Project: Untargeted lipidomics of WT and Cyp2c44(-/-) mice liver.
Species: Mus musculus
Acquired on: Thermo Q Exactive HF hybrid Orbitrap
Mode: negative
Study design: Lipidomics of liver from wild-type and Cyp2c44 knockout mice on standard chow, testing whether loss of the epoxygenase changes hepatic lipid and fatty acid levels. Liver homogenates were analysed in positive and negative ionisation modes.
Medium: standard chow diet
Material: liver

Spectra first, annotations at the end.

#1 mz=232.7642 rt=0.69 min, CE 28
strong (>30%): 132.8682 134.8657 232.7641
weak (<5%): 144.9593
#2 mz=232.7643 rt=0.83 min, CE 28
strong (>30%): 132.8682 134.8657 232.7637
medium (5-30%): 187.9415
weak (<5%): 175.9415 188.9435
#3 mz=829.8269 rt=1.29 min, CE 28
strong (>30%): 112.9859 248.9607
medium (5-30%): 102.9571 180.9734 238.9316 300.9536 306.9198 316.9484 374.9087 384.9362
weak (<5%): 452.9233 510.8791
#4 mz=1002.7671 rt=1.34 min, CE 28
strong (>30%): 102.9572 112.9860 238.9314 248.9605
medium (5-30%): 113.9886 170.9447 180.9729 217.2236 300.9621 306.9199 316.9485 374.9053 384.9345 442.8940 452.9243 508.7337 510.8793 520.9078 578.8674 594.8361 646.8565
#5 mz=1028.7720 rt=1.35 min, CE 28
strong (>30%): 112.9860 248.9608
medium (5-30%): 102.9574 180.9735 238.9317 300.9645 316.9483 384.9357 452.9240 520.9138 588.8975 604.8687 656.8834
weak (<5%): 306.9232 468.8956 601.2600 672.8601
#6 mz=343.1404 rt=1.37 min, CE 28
strong (>30%): 87.0089 [C3H3O3-] 343.1396 [precursor]
medium (5-30%): 57.0347 [C3H5O-] 59.0141 [C2H3O2-] 71.0130 [C3H3O2-] 89.0245 [C3H5O3-] 97.0661 [C6H9O-] 99.0452 [C5H7O2-] 113.0611 [C6H9O2-] 124.0075 139.0768 [C8H11O2-] 143.0713 [C7H11O3-] 214.8168 253.1080 [C13H17O5- (C3H6O3 lost)] 271.1172 297.0972 [C14H17O7- (C2H6O lost)] 325.1649
weak (<5%): 125.0608 [C7H9O2-] 206.9895 281.1404 [C15H21O5- (CH2O3 lost)] 299.1503 [C15H23O6- (CO2 lost)] 325.1268
#7 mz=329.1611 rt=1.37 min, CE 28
strong (>30%): 87.0089 [C3H3O3-] 143.0716 [C7H11O3- (C9H14O4 lost)] 329.1619 [precursor]
medium (5-30%): 57.0347 [C3H5O-] 73.0286 [C3H5O2-] 97.0662 [C6H9O-] 125.0613 [C7H9O2-] 146.9235 311.1510 [C16H23O6- (H2O lost)]
weak (<5%): 59.0141 [C2H3O2-] 71.0131 [C3H3O2-] 85.0292 [C4H5O2-] 89.0246 [C3H5O3-] 97.0298 [C5H5O2-] 99.0454 [C5H7O2-] 102.9342 127.0405 [C6H7O3-] 155.0719 [C8H11O3- (C8H14O4 lost)] 167.0721 [C9H11O3- (C7H14O4 lost)] 185.0814 [C9H13O4- (C7H12O3 lost)] 192.9289 283.1198 [C14H19O6- (C2H6O lost)]
#8 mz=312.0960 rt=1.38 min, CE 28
strong (>30%): 134.0475 [C5H4N5- (C6H10O6 lost)]
medium (5-30%): 87.0089 [C3H3O3-] 266.0892 [C10H12N5O4- (CH2O2 lost)]
weak (<5%): 92.9285 102.9575 217.0166
#9 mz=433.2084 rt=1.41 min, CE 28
strong (>30%): 57.0347 [C3H5O-] 59.0140 [C2H3O2-] 87.0089 [C3H3O3-] 97.0661 [C6H9O-] 99.0456 [C5H7O2-] 112.9858 143.0714 [C7H11O3-] 387.2072
medium (5-30%): 71.0133 [C3H3O2-] 73.0290 [C3H5O2-] 89.0246 [C3H5O3-] 95.0504 [C6H7O-] 113.0612 [C6H9O2-] 125.0604 [C7H9O2-] 127.0409 [C6H7O3-] 185.0818 [C9H13O4-] 201.0774 [C9H13O5-] 217.2395 300.9619 327.1454 [C16H23O7- (C4H10O3 lost)] 345.1551 [C16H25O8- (C4H8O2 lost)] 357.1924 [C18H29O7- (C2H4O3 lost)]
#10 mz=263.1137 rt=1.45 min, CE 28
strong (>30%): 217.1083 [C10H17O5- (CH2O2 lost)]
medium (5-30%): 57.0348 [C3H5O-] 59.0141 [C2H3O2-] 73.0289 [C3H5O2- (C8H14O5 lost)] 87.0088 [C3H3O3- (C8H16O4 lost)] 89.0244 [C3H5O3- (C8H14O4 lost)] 97.0659 [C6H9O- (C5H10O6 lost)] 113.0612 [C6H9O2- (C5H10O5 lost)] 147.0679 159.0663 [C7H11O4- (C4H8O3 lost)] 175.0614 [C7H11O5- (C4H8O2 lost)]
weak (<5%): 71.0131 [C3H3O2- (C8H16O5 lost)] 115.0765 [C6H11O2- (C5H8O5 lost)] 217.0711
#11 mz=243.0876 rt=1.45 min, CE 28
strong (>30%): 59.0142 [C2H3O2- (C9H12O4 lost)] 87.0089 [C3H3O3- (C8H12O3 lost)] 113.0613 [C6H9O2- (C5H6O4 lost)] 225.0772 [C11H13O5- (H2O lost)] 243.0875 [precursor]
medium (5-30%): 57.0349 [C3H5O- (C8H10O5 lost)] 73.0289 [C3H5O2- (C8H10O4 lost)] 83.0499 [C5H7O- (C6H8O5 lost)] 95.0504 [C6H7O- (C5H8O5 lost)] 97.0296 [C5H5O2- (C6H10O4 lost)] 97.0660 [C6H9O- (C5H6O5 lost)] 99.0456 [C5H7O2- (C6H8O4 lost)] 123.0455 [C7H7O2- (C4H8O4 lost)] 125.0619 [C7H9O2- (C4H6O4 lost)] 125.0973 [C8H13O- (C3H2O5 lost)] 127.0401 [C6H7O3- (C5H8O3 lost)] 137.0611 [C8H9O2- (C3H6O4 lost)] 139.0771 [C8H11O2- (C3H4O4 lost)] 141.0561 [C7H9O3- (C4H6O3 lost)] 174.9563 181.0874 [C10H13O3- (CH2O3 lost)] 185.0462 [C8H9O5- (C3H6O lost)]
#12 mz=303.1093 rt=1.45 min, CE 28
strong (>30%): 57.0348 [C3H5O-] 59.0141 [C2H3O2-] 87.0089 [C3H3O3-] 137.0611 [C8H9O2- (C5H10O6 lost)] 155.0717 [C8H11O3- (C5H8O5 lost)] 195.1030 [C11H15O3- (C2H4O5 lost)] 239.0926 [C12H15O5- (CH2O2 + H2O lost)] 257.1027 [C12H17O6- (CH2O2 lost)]
medium (5-30%): 73.0289 [C3H5O2-] 83.0136 [C4H3O2-] 97.0663 [C6H9O-] 99.0453 [C5H7O2-] 101.0245 [C4H5O3-] 111.0457 [C6H7O2- (C7H12O6 lost)] 113.0612 [C6H9O2- (C7H10O6 lost)] 115.0405 [C5H7O3- (C8H12O5 lost)] 121.0661 [C8H9O- (C5H10O7 lost)] 135.0822 [C9H11O- (C4H8O7 lost)] 139.0768 [C8H11O2- (C5H8O6 lost)] 177.0921 [C11H13O2- (C2H6O6 lost)] 257.1382 303.1109 [precursor]
#13 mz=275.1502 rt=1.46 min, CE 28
strong (>30%): 87.0089 [C3H3O3- (C10H20O3 lost)] 275.1500 [precursor]
medium (5-30%): 57.0348 [C3H5O-] 59.0142 [C2H3O2-] 71.0130 [C3H3O2-] 73.0289 [C3H5O2-] 89.0246 [C3H5O3- (C10H18O3 lost)] 95.0512 [C6H7O- (C7H16O5 lost)] 97.0662 [C6H9O- (C7H14O5 lost)] 99.0457 [C5H7O2- (C8H16O4 lost)] 113.0610 [C6H9O2- (C7H14O4 lost)] 125.0611 [C7H9O2- (C6H14O4 lost)] 143.0716 [C7H11O3- (C6H12O3 lost)] 159.0665 [C7H11O4- (C6H12O2 lost)] 211.0976 [C11H15O4- (C2H8O2 lost)] 229.0718 229.1085 [C11H17O5- (C2H6O lost)] 242.9458
weak (<5%): 87.0452 [C4H7O2- (C9H16O4 lost)] 111.0455 [C6H7O2- (C7H16O4 lost)] 113.0245 [C5H5O3- (C8H18O3 lost)] 167.1074 [C10H15O2- (C3H8O4 lost)]
#14 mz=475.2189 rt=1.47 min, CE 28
strong (>30%): 57.0348 [C3H5O-] 59.0141 [C2H3O2-] 87.0089 [C3H3O3-] 97.0661 [C6H9O-] 99.0455 [C5H7O2-] 112.9859 113.0613 [C6H9O2-]
medium (5-30%): 68.9949 71.0132 [C3H3O2-] 73.0290 [C3H5O2-] 89.0247 [C3H5O3-] 95.0506 [C6H7O-] 101.0249 [C4H5O3-] 125.0611 [C7H9O2-] 127.0404 [C6H7O3-] 139.0770 [C8H11O2-] 143.0715 [C7H11O3-] 159.0668 [C7H11O4-] 169.0876 [C9H13O3-] 185.0824 [C9H13O4-] 369.1940 [C19H29O7- (C3H6O4 lost)] 429.2092
#15 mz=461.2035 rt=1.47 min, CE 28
strong (>30%): 57.0348 [C3H5O-] 59.0141 [C2H3O2-] 87.0089 [C3H3O3-] 97.0662 [C6H9O-] 99.0455 [C5H7O2-] 112.9860 113.0613 [C6H9O2-]
medium (5-30%): 71.0129 73.0288 [C3H5O2-] 83.0500 [C5H7O-] 89.0245 [C3H5O3-] 95.0505 [C6H7O-] 97.0297 [C5H5O2-] 111.0452 [C6H7O2-] 125.0612 [C7H9O2-] 127.0402 [C6H7O3-] 143.0713 [C7H11O3-] 145.0506 [C6H9O4-] 155.0715 [C8H11O3-] 159.0669 [C7H11O4-] 185.0817 [C9H13O4-] 415.2335
#16 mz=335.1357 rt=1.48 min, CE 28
strong (>30%): 57.0348 [C3H5O-] 59.0141 [C2H3O2-] 73.0289 [C3H5O2-] 87.0089 [C3H3O3-] 97.0662 [C6H9O-] 99.0455 [C5H7O2-] 113.0610 [C6H9O2-] 267.0724 [C9H15O9- (C5H8 lost)] 289.1278
medium (5-30%): 61.9880 71.0129 87.0452 [C4H7O2-] 89.0243 [C3H5O3-] 95.0503 [C6H7O-] 111.0453 [C6H7O2-] 112.9858 127.0401 [C6H7O3-] 135.0316 139.0765 [C8H11O2- (C6H12O7 lost)] 288.9872 289.1660 303.0032
#17 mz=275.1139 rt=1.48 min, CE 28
strong (>30%): 57.0348 [C3H5O-] 59.0141 [C2H3O2-] 71.0131 [C3H3O2-] 73.0289 [C3H5O2-] 87.0089 [C3H3O3- (C9H16O4 lost)] 89.0245 [C3H5O3- (C9H14O4 lost)] 113.0613 [C6H9O2- (C6H10O5 lost)] 143.0716 [C7H11O3- (C5H8O4 lost)] 159.0666 [C7H11O4- (C5H8O3 lost)] 211.0979 [C11H15O4- (CH2O2 + H2O lost)] 229.0719 [C10H13O6- (C2H6O lost)] 229.1087 [C11H17O5- (CH2O2 lost)] 275.1143 [precursor]
medium (5-30%): 95.0505 [C6H7O- (C6H12O6 lost)] 97.0662 [C6H9O- (C6H10O6 lost)] 99.0454 [C5H7O2- (C7H12O5 lost)] 111.0454 [C6H7O2- (C6H12O5 lost)] 112.0166 [C5H4O3-•] 113.0247 [C5H5O3- (C7H14O4 lost)] 125.0608 [C7H9O2- (C5H10O5 lost)] 215.0925 [C10H15O5- (C2H4O2 lost)] 242.9456
#18 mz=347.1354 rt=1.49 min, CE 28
strong (>30%): 57.0348 [C3H5O-] 59.0141 [C2H3O2-] 87.0089 [C3H3O3-] 97.0662 [C6H9O-] 99.0456 [C5H7O2-] 185.0822 [C9H13O4- (C6H10O5 lost)]
medium (5-30%): 71.0131 [C3H3O2-] 73.0288 [C3H5O2-] 75.0083 [C2H3O3-] 89.0246 [C3H5O3-] 95.0506 [C6H7O-] 97.0298 [C5H5O2-] 101.0249 [C4H5O3-] 113.0611 [C6H9O2-] 115.0404 [C5H7O3-] 139.0764 [C8H11O2-] 159.0665 [C7H11O4- (C8H12O5 lost)] 213.1650 257.1387 301.1294 [C14H21O7- (CH2O2 lost)] 301.1659 347.1327 [precursor]
#19 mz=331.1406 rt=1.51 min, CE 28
strong (>30%): 57.0348 [C3H5O-] 59.0141 [C2H3O2-] 73.0289 [C3H5O2-] 87.0089 [C3H3O3-] 97.0663 [C6H9O-] 99.0454 [C5H7O2-] 113.0612 [C6H9O2-] 139.0768 [C8H11O2- (C7H12O6 lost)] 267.1242 [C14H19O5- (CH2O2 + H2O lost)] 285.1342 [C14H21O6- (CH2O2 lost)] 331.1386 [precursor]
medium (5-30%): 71.0132 [C3H3O2-] 89.0245 [C3H5O3-] 97.0300 [C5H5O2-] 111.0456 [C6H7O2-] 112.9856 127.0399 [C6H7O3-] 143.0719 [C7H11O3- (C8H12O5 lost)] 153.0922 [C9H13O2- (C6H10O6 lost)] 213.2231 271.1185 [C13H19O6- (C2H4O2 lost)] 285.0987 [C13H17O7- (C2H6O lost)]
#20 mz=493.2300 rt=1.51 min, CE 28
strong (>30%): 57.0348 [C3H5O-] 59.0141 [C2H3O2-] 71.0132 [C3H3O2-] 73.0288 [C3H5O2-] 87.0089 [C3H3O3-] 95.0505 [C6H7O-] 97.0662 [C6H9O-] 99.0454 [C5H7O2-] 113.0611 [C6H9O2-]
medium (5-30%): 61.9880 83.0499 [C5H7O-] 85.0292 [C4H5O2-] 87.0451 [C4H7O2-] 111.0452 [C6H7O2-] 112.9860 137.0607 [C8H9O2-] 143.0714 [C7H11O3-] 155.0711 [C8H11O3-] 159.0663 [C7H11O4-] 185.0816 [C9H13O4-] 201.0771 [C9H13O5-] 447.2234 [C21H35O10- (CH2O2 lost)]

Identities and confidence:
1 (232.7642): Unassigned.
2 (232.7643): Unassigned.
3 (829.8269): No confident match or formula.
4 (1002.7671): No confident match or formula.
5 (1028.7720): Unknown.
6 (343.1404): Ion formula C16H23O8-; adduct and structure open. (p = 0.93)
7 (329.1611): Tentative composition C16H25O7-. (p = 0.85)
8 (312.0960): Ion formula C11H14N5O6-; adduct and structure open. Class: Purine nucleosides. (p = 1.00)
9 (433.2084): Ion formula C20H33O10-; adduct and structure open.
10 (263.1137): Ion formula C11H19O7-; adduct and structure open.
11 (243.0876): C11H15O6-; most likely C11H16O6 as [M-H]-. No structure assigned.
12 (303.1093): Ion formula C13H19O8-; adduct and structure open.
13 (275.1502): Ion formula C13H23O6-; adduct and structure open. (p = 0.97)
14 (475.2189): Ion formula C22H35O11-; adduct and structure open.
15 (461.2035): Ion formula C21H33O11-; adduct and structure open.
16 (335.1357): Ion formula C14H23O9-; adduct and structure open. Another ion of the same compound would help confirm this. (p = 0.93)
17 (275.1139): Ion formula C12H19O7-; adduct and structure open.
18 (347.1354): Ion formula C15H23O9-; adduct and structure open. (p = 0.97)
19 (331.1406): Ion formula C15H23O8-; adduct and structure open. (p = 0.98)
20 (493.2300): Ion formula C22H37O12-; adduct and structure open. (p = 0.99)
